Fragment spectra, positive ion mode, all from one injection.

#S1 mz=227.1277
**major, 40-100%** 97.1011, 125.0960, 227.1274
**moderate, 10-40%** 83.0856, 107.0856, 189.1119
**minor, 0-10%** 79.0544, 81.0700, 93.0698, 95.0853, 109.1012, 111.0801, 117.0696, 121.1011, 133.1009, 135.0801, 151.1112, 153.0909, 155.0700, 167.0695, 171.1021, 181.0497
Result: The ion is C12H19O4+. May be an in-source fragment. Elutes at 334 s.

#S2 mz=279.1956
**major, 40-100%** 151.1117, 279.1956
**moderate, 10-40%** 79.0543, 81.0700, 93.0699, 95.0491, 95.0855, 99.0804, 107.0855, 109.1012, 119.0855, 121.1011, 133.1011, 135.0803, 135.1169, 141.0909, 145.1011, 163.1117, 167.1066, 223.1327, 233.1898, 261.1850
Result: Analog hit: FA 18:3;O2 | [M+H-H2O]+ | delta -14.0157 | -CH2. (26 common, 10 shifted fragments) Ion formula C17H27O3+. The scaffold is a hypothesis. Elutes at 335 s.

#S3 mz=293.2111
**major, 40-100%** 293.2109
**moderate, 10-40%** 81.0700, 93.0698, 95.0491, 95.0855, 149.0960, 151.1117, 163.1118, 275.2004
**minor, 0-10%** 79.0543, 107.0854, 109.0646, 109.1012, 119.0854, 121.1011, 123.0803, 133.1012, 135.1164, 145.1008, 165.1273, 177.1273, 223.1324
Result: The ion is C18H29O3+. Elutes at 336 s.

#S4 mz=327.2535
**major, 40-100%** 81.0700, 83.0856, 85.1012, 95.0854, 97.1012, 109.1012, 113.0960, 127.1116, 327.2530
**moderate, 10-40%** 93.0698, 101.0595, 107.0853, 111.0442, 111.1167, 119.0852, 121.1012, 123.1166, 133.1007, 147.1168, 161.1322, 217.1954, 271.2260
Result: The ion is C19H35O4+. Elutes at 336 s.

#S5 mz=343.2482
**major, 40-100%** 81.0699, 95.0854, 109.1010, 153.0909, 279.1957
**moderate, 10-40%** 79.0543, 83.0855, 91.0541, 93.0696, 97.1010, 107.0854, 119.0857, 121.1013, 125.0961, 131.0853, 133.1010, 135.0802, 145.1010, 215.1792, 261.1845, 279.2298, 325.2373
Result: Ion C19H35O5+, likely [M+H]+ of C19H34O5; structure open. Class: Fatty Acyls. Elutes at 337 s.

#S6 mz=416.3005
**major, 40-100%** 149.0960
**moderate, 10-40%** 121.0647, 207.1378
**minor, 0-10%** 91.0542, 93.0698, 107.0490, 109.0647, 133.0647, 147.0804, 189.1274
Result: Best ion formula, uncertain: C22H42NO6+. Elutes at 340 s.

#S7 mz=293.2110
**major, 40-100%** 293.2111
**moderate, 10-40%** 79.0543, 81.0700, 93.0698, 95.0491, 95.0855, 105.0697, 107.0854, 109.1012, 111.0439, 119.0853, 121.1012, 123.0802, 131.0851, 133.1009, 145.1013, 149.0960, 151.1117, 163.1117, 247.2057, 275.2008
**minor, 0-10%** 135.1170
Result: The ion is C18H29O3+. Elutes at 342 s.

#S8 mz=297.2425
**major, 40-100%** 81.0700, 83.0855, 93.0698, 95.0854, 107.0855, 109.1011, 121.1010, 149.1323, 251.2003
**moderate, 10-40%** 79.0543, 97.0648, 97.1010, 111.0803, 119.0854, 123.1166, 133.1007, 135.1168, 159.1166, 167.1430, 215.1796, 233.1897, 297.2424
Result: The ion is C18H33O3+. Elutes at 343 s.

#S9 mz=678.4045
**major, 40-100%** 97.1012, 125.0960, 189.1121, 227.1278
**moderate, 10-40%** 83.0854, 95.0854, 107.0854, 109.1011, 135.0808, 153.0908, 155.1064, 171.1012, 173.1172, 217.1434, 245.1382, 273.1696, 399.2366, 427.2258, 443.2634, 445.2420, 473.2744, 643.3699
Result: Ion C33H60NO13+, likely [M+NH4]+ of C33H56O13; structure open. Elutes at 344 s.

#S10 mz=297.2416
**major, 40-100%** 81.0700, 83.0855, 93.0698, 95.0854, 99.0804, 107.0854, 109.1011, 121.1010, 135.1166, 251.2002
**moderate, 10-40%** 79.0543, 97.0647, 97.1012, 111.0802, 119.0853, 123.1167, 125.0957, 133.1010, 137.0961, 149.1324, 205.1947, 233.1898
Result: The ion is C18H33O3+. Elutes at 349 s.

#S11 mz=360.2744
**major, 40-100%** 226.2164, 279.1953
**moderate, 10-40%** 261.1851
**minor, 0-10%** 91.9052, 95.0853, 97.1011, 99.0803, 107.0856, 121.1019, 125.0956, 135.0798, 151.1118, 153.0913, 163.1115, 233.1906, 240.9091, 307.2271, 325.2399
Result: The ion is C19H38NO5+. Elutes at 351 s.

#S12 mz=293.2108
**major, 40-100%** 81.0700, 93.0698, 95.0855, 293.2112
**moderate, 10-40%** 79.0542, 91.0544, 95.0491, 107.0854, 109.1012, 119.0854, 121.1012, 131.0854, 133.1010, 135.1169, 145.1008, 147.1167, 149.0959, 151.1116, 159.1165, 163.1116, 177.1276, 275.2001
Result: The ion is C18H29O3+. Class: Fatty Acyls. Elutes at 354 s.

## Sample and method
Species named by the depositors: Homo sapiens
Mass spectrometer: Q Exactive
Setting: house
Extract: ethanol
Material: surface swab
Project: Homechem LCMS data
